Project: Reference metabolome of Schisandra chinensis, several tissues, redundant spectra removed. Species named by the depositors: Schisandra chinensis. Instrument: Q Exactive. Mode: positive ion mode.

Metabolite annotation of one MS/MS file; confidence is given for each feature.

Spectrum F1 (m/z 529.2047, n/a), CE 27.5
strong (>30%): 529.2044 [C26H34NaO10+ precursor]
medium (5-30%): 107.0496 [C7H7O+] 186.0652 [C10H11NaO2+•]
weak (<5%): 81.0705 [C6H9+] 95.0109 [C3H4NaO2+] 113.0212 [C3H6NaO3+] 137.0598 [C8H9O2+] 163.0754 [C10H11O2+] 171.0417 [C9H8NaO2+] 185.0424 [C6H10NaO5+] 201.0372 [C6H10NaO6+] 203.0534 [C6H12NaO6+] 349.1418 [C20H22NaO4+ (loss of C6H12O6)] 365.1200
Result: Ion C26H34NaO10+, likely [M+Na]+ of C26H34O10; structure open. Estimated probability 0.99.

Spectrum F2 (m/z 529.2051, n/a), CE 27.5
strong (>30%): 171.0417 [C9H8NaO2+] 529.2045 [C26H34NaO10+ precursor]
medium (5-30%): 145.1012 [C11H13+] 172.0495 [C9H9NaO2+•] 334.1024 [C15H19NaO7+•] 367.1516 [C20H24NaO5+ (loss of C6H10O5)]
weak (<5%): 69.0343 [C4H5O+] 81.0705 [C6H9+] 105.0706 [C8H9+] 133.0498 [C5H9O4+] 137.0599 [C8H9O2+] 185.0424 [C6H10NaO5+] 201.1641 [C15H21+] 335.1080
Result: Ion C26H34NaO10+, likely [M+Na]+ of C26H34O10; structure open. Estimated probability 0.98.

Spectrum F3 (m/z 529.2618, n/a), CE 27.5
strong (>30%): 529.2618 [C24H42NaO11+ precursor]
medium (5-30%): 397.2193 [C19H34NaO7+ (loss of C5H8O4)]
weak (<5%): 81.0707 [C6H9+] 91.0548 [C7H7+] 95.0857 [C7H11+] 100.1127 105.0705 [C8H9+] 109.0653 [C7H9O+] 121.0652 [C8H9O+] 137.0597 [C8H9O2+] 203.0528 [C6H12NaO6+] 275.0737 [C9H16NaO8+] 335.0947 [C11H20NaO10+ (loss of C13H22O)] 469.2220
Result: Ion C24H42NaO11+, likely [M+Na]+ of C24H42O11; structure open. Estimated probability 0.94.

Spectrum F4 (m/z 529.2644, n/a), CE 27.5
strong (>30%): 81.0706 [C6H9+] 93.0704 [C7H9+] 95.0861 [C7H11+] 107.0860 [C8H11+] 161.0964 [C11H13O+] 235.1691 [C15H23O2+]
medium (5-30%): 67.0551 [C5H7+] 79.0549 [C6H7+] 105.0704 [C8H9+] 109.1015 [C8H13+] 119.0859 [C9H11+] 123.1170 [C9H15+] 133.1013 [C10H13+] 529.2594 [C26H41O11+ precursor]
Result: Ion C26H41O11+, likely [M+H]+ of C26H40O11; structure open. Likely class: Prenol lipids. Estimated probability 0.95.

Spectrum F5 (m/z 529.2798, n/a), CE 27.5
strong (>30%): 55.0551 [C4H7+] 91.0548 [C7H7+] 93.0705 [C7H9+] 95.0861 [C7H11+] 105.0704 [C8H9+] 119.0859 [C9H11+] 121.0650 [C8H9O+] 131.0859 [C10H11+] 135.0806 [C9H11O+] 149.0962 [C10H13O+] 157.1013 [C12H13+] 161.0964 [C11H13O+] 173.0962 [C12H13O+] 405.2419 [C27H33O3+ (loss of C3H8O5)]
Result: The ion is C30H41O8+. Estimated probability 1.00.

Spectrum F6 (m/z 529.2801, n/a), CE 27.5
strong (>30%): 67.0550 [C5H7+] 93.0704 [C7H9+] 95.0862 [C7H11+] 105.0704 [C8H9+] 107.0861 [C8H11+] 119.0856 [C9H11+] 143.0853 [C11H11+] 145.1012 [C11H13+] 207.1181 [C16H15+] 447.2533 [C29H35O4+ (loss of CH6O4)] 462.2734 465.2621 475.2480 [C30H35O5+ (loss of 3 H2O)] 493.2574
Result: The ion is C30H41O8+. Estimated probability 0.99.

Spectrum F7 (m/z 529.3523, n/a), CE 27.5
strong (>30%): 67.0550 [C5H7+] 79.0549 [C6H7+] 81.0706 [C6H9+] 93.0704 [C7H9+] 95.0861 [C7H11+] 105.0703 [C8H9+] 107.0859 [C8H11+] 119.0858 [C9H11+] 121.1014 [C9H13+] 133.1013 [C10H13+] 145.1011 [C11H13+] 147.1171 [C11H15+] 159.1169 [C12H15+] 181.1221 [C11H17O2+]
Result: The ion is C32H49O6+. Estimated probability 0.95.

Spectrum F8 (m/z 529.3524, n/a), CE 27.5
strong (>30%): 67.0551 [C5H7+] 79.0549 [C6H7+] 81.0706 [C6H9+] 91.0548 [C7H7+] 93.0705 [C7H9+] 95.0861 [C7H11+] 105.0703 [C8H9+] 107.0860 [C8H11+] 119.0858 [C9H11+] 121.1014 [C9H13+] 133.1012 [C10H13+] 145.1013 [C11H13+] 147.1169 [C11H15+] 159.1170 [C12H15+]
Result: The ion is C32H49O6+. Estimated probability 0.95.
